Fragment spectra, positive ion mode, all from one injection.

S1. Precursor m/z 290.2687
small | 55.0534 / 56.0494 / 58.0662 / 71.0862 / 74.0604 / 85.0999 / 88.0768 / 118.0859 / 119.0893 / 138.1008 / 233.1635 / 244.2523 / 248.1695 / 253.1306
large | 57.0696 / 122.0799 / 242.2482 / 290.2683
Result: Ion formula C16H36NO3+; adduct and structure open. Observed at 14.2 min.

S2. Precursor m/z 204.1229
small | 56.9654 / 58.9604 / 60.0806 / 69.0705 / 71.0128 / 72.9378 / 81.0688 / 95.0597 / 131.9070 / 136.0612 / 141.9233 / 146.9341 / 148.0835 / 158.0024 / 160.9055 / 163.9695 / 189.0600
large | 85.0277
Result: Ion formula C9H18NO4+; adduct and structure open. Observed at 2.0 min.

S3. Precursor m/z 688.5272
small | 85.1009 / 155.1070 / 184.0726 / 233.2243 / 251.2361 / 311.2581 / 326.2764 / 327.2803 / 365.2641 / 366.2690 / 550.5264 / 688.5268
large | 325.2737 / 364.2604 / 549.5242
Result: Ion formula C38H75NO7P+; adduct and structure open. Observed at 7.2 min.

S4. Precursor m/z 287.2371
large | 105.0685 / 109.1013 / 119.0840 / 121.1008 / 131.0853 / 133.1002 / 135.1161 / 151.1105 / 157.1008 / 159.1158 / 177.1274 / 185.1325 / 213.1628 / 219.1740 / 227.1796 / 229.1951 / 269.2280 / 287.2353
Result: Ion formula C20H31O+; adduct and structure open. Observed at 4.7 min.

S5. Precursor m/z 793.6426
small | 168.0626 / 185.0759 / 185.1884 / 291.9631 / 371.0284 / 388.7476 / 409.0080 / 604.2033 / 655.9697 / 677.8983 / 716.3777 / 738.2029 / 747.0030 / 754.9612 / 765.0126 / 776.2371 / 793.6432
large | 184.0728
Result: Lipid PC 35:0 (C43H86NO8P, [M+NH4]+); chains and positions are not fixed. Observed at 2.1 min.

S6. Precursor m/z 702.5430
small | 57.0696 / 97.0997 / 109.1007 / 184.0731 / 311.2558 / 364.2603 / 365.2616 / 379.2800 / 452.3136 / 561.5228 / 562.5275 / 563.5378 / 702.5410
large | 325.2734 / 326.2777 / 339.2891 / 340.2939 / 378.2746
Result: Fragment formulas: 563.5378 C37H71O3+, 378.2746 C19H41NO4P+, 364.2603 C18H39NO4P+, 339.2891 C21H39O3+, 325.2734 C20H37O3+, 184.0731 C5H15NO4P+. Ion formula C39H77NO7P+; adduct and structure open. Class: Glycerophospholipids. Observed at 9.3 min.

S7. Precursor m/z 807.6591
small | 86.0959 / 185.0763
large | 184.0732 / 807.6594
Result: Ion formula C44H92N2O8P+; adduct and structure open. Observed at 9.2 min.

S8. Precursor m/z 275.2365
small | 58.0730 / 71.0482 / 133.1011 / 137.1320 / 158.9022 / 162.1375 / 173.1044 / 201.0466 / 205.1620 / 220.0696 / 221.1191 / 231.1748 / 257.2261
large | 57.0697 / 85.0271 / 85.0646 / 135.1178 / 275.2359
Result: Peaks explained: 85.0646 C5H9O+, 57.0697 C4H9+. Ion formula C19H31O+; adduct and structure open. Observed at 4.3 min.

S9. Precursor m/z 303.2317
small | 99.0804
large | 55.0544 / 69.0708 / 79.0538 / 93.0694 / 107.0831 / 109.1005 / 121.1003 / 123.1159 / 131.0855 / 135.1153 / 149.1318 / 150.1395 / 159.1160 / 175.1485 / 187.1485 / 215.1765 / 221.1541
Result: Assigned ions: 149.1318 C11H17+, 121.1003 C9H13+, 69.0708 C5H9+. Ion formula C20H31O2+; adduct and structure open. Observed at 2.6 min.

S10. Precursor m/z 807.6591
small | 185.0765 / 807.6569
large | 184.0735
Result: Ion formula C44H92N2O8P+; adduct and structure open. Class: Glycerophospholipids. Observed at 9.7 min.

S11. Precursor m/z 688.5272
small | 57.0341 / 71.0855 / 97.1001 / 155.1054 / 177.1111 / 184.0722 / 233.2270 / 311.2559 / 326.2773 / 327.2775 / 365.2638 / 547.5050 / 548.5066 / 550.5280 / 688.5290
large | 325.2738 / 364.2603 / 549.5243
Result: Ion formula C38H75NO7P+; adduct and structure open. Observed at 5.5 min.

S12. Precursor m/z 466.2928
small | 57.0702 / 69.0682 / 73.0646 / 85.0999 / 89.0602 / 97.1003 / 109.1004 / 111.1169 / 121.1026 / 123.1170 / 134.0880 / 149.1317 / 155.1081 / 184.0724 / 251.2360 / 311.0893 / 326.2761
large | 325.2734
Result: Ion formula C22H45NO7P+; adduct and structure open. Class: Glycerophospholipids. Observed at 7.1 min.

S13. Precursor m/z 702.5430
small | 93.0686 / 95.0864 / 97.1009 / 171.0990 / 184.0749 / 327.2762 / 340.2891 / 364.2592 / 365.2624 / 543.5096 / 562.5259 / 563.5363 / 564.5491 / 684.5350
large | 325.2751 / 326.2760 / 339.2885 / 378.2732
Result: Fragment formulas: 563.5363 C37H71O3+, 339.2885 C21H39O3+, 325.2751 C20H37O3+. Ion formula C39H77NO7P+; adduct and structure open. Observed at 9.9 min.

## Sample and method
Organism or sample type: Tunicata
Acquired on: 6545 Q-TOF LC/MS
Study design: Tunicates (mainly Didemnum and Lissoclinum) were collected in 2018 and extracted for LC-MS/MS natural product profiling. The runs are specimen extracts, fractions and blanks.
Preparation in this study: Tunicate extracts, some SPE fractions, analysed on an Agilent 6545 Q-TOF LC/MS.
Method: Agilent 6545 Q-TOF LC/MS
Material: tunicate
Project: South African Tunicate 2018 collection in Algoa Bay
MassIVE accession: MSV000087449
